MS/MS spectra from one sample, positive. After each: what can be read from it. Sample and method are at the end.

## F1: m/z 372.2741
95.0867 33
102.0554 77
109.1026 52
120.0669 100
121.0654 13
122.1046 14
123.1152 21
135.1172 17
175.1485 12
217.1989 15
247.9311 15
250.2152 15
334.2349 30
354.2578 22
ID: Ion C20H38NO5+, likely [M+H]+ of C20H37NO5; structure open. RT 4.8 min.
Peak formulas, by exact mass: m/z 95.0867 C7H11+; m/z 102.0554 C4H8NO2+; m/z 109.1026 C8H13+; m/z 120.0669 C4H10NO3+; m/z 121.0654 C8H9O+; m/z 135.1172 C10H15+; m/z 175.1485 C13H19+; m/z 250.2152 C16H28NO+

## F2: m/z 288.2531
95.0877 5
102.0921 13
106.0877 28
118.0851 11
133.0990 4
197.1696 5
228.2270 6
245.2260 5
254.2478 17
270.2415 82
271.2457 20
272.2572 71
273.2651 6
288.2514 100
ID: Composition C16H34NO3+; not identified further. RT 3.6 min.
Peak formulas, by exact mass: m/z 102.0921 C5H12NO+; m/z 106.0877 C4H12NO2+; m/z 270.2415 C16H32NO2+ loss of H2O; m/z 288.2514 C16H34NO3+ (precursor)

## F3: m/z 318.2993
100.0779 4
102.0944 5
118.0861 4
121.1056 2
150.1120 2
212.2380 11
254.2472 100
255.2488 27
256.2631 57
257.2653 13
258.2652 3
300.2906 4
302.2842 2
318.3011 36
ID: Composition C18H40NO3+; not identified further. RT 5.0 min.
Peak formulas, by exact mass: m/z 212.2380 C14H30N+; m/z 254.2472 C16H32NO+ loss of C2H8O2; m/z 256.2631 C16H34NO+ loss of C2H6O2; m/z 300.2906 C18H38NO2+ loss of H2O; m/z 318.3011 C18H40NO3+ (precursor)

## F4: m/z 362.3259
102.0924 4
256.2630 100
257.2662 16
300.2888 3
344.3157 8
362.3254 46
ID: Ion C20H44NO4+, likely [M+H]+ of C20H43NO4; structure open. RT 5.0 min.
Possible structures for C20H43NO4 [M+H]+ (probability): CCCCCCCCCCCCN(CCO)CCOCCOCCO (in silico), p=0.15; CCCCCCCCCCCCN(CCOCCO)CCOCCO, p=0.06; none of these, p=0.79
Peak formulas, by exact mass: m/z 256.2630 C16H34NO+; m/z 344.3157 C20H42NO3+ loss of H2O; m/z 362.3254 C20H44NO4+ (precursor)

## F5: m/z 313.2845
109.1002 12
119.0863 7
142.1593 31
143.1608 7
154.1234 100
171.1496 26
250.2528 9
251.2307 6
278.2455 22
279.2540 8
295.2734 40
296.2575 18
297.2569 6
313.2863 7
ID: Composition C18H37N2O2+; not identified further. RT 4.2 min.
Peak formulas, by exact mass: m/z 109.1002 C8H13+; m/z 119.0863 C9H11+; m/z 142.1593 C9H20N+; m/z 154.1234 C9H16NO+; m/z 171.1496 C9H19N2O+; m/z 250.2528 C17H32N+ loss of CH5NO2; m/z 295.2734 C18H35N2O+ loss of H2O; m/z 296.2575 C18H34NO2+ loss of NH3; m/z 297.2569 C17H33N2O2+ loss of CH4; m/z 313.2863 C18H37N2O2+ (precursor)

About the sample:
Sample origin: Bacillus subtilis
Mass spectrometer: maXis
This injection: material: fengycin; run type: standard; strain: EA-CB0015
Project: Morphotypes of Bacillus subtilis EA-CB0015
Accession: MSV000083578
